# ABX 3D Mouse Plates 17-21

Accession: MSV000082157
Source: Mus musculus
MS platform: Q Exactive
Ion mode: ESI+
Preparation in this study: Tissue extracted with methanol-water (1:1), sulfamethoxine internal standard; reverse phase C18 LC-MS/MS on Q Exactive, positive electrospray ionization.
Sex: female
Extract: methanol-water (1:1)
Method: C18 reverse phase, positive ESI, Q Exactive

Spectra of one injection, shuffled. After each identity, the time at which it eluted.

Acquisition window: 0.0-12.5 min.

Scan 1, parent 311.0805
strong (>30%): 108.0443 [C6H6NO+] 156.0113 [C6H6NO2S+] 156.0768 [C6H10N3O2+] 311.0803 [C12H15N4O4S+ (precursor)]
medium (5-30%): 68.0498 92.0494 [C6H6N+] 155.0689 218.0230 [C6H8N3O4S+ loss of C6H7N] 245.1031 [C12H13N4O2+ loss of H2O2S]
weak (<5%): 127.0501 [C5H7N2O2+] 154.0611 [C6H8N3O2+] 157.0147 157.0808 173.0581 230.0795 236.0333
Scan 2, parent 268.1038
strong (>30%): 136.0617 [C5H6N5+ protonated adenine]
medium (5-30%): 137.0457 [C5H5N4O+] 268.1035 [C10H14N5O4+ (precursor)]
weak (<5%): 137.0651
Scan 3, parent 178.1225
strong (>30%): 119.0492 [C8H7O+ loss of C3H9N] 178.1227 [C11H16NO+ (precursor)]
medium (5-30%): 58.0655 [C3H8N+] 91.0542 [C7H7+ loss of C4H9NO] 128.9511 155.9750 172.9527
weak (<5%): 75.8917 131.9736
Scan 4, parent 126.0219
strong (>30%): 84.9597 108.0113 [C2H6NO2S+ loss of H2O] 126.0219 [C2H8NO3S+ (precursor)]
medium (5-30%): 53.9395 89.9397 107.9504
weak (<5%): 55.9349 56.9653 57.9352 68.9628 71.9296 71.9521 84.0444 84.9377 86.9731 97.0077 98.9841 102.9481 102.9703 108.9955 [C2H5O3S+ loss of NH3]
Scan 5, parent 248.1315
strong (>30%): 122.0269 [C3H8NO2S+] 127.1114 [C8H15O+] 159.0835 [C8H15OS+ loss of C3H7NO2]
medium (5-30%): 84.9599 165.8068 206.9456 224.9585 225.9163
Scan 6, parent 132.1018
strong (>30%): 86.0965 [C5H12N+ loss of CH2O2] 90.0549 [C3H8NO2+ loss of C3H6]
medium (5-30%): 72.9374 90.9032 90.9476 113.9636
weak (<5%): 61.0111 87.0263 87.0553 87.0997 114.0662
Scan 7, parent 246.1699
strong (>30%): 85.0285 [C4H5O2+]
medium (5-30%): 177.1804 187.0970 [C9H15O4+ loss of C3H9N] 246.1720 [C12H24NO4+ (precursor)]
Scan 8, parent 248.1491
strong (>30%): 85.0285 [C4H5O2+] 248.1489 [C11H22NO5+ (precursor)]
medium (5-30%): 60.0812 [C3H10N+] 87.0445 103.0388 [C4H7O3+] 145.0499 189.0763 [C8H13O5+ loss of C3H9N]
weak (<5%): 144.1024 [C7H14NO2+] 150.0556
Scan 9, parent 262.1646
strong (>30%): 85.0285 [C4H5O2+] 262.1656 [C12H24NO5+ (precursor)]
medium (5-30%): 60.0812 [C3H10N+] 145.0493 [C6H9O4+]
weak (<5%): 59.0495 130.8895 144.1021 185.0816 197.9512 215.1402
Scan 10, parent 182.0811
strong (>30%): 123.0439 [C7H7O2+ loss of C2H5NO] 136.0756 [C8H10NO+ loss of CH2O2] 165.0546 [C9H9O3+ loss of NH3]
medium (5-30%): 91.0542 [C7H7+ loss of C2H5NO3] 119.0491 [C8H7O+ loss of CH5NO2] 147.0440 [C9H7O2+ loss of H2O + NH3] 159.0133
weak (<5%): 72.9373 95.0490 [C6H7O+ loss of C3H5NO2] 113.9639 137.0795 182.0808 [C9H12NO3+ (precursor)]

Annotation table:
1 (311.0805): [M+H]+, C12H14N4O4S, COc1cc(NS(=O)(=O)c2ccc(N)cc2)nc(OC)n1, Sulfadimethoxine [level 2] The spectrum does not separate it from Sulfadoxine (COc1ncnc(NS(=O)(=O)c2ccc(N)cc2)c1OC). tR 3.6 min.
2 (268.1038): [M+H]+ of C10H13N5O4: Adenosine, Nc1ncnc2c1ncn2C1OC(CO)C(O)C1O. Likely class: Purine nucleosides. tR 0.3 min.
Candidates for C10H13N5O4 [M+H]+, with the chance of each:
- 92% Adenosine, Nc1ncnc2c1ncn2C1OC(CO)C(O)C1O
- 8% other
3 (178.1225): Composition C11H16NO+; not identified further. tR 1.9 min.
Candidates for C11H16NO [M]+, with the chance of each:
- 18% (3-formylphenyl)methyl-trimethylazanium, C[N+](C)(C)Cc1cccc(C=O)c1
- 18% (2-formylphenyl)methyl-trimethylazanium, C[N+](C)(C)Cc1ccccc1C=O
- 16% trimethyl(phenacyl)azanium, C[N+](C)(C)CC(=O)c1ccccc1
- 4% (4-formylphenyl)methyl-trimethylazanium, C[N+](C)(C)Cc1ccc(C=O)cc1
- 44% other
4 (126.0219): [M+H]+ of C2H7NO3S: Taurine, NCCS(=O)(=O)O. tR 0.4 min.
Candidates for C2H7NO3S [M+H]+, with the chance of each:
- 92% Taurine, NCCS(=O)(=O)O
- 8% other
5 (248.1315): Likely formula C11H21NO3S ([M+H]+, ion C11H22NO3S+). Likely class: Carboxylic acids and derivatives. tR 3.0 min.
Candidates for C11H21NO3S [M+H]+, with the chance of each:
- 10% CCCCCC(=O)CCSCC(N)C(=O)O (in silico)
- 90% other
6 (132.1018): Likely formula C6H13NO2 ([M+H]+, ion C6H14NO2+). tR 0.4 min.
Candidates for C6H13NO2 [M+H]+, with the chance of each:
- 26% 2-(propan-2-ylamino)propanoic acid, CC(C)NC(C)C(=O)O
- 7% Leucine, CC(C)CC(N)C(=O)O
- 67% other
7 (246.1699): Composition C12H24NO4+; not identified further. tR 1.5 min.
8 (248.1491): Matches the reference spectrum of CAR 4:0;O: C11H21NO5, ion [M+H]+. Only the carbons, unsaturation and extra oxygens of the chain are known. tR 0.3 min.
9 (262.1646): acylcarnitine; CAR 5:0;O; C12H23NO5; [M+H]+. Only the carbons, unsaturation and extra oxygens of the chain are known. tR 0.4 min.
10 (182.0811): Tyrosine, C9H11NO3, [M+H]+, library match (level 2). SMILES c1cc(CC(N)C(=O)O)ccc1O. tR 0.4 min.
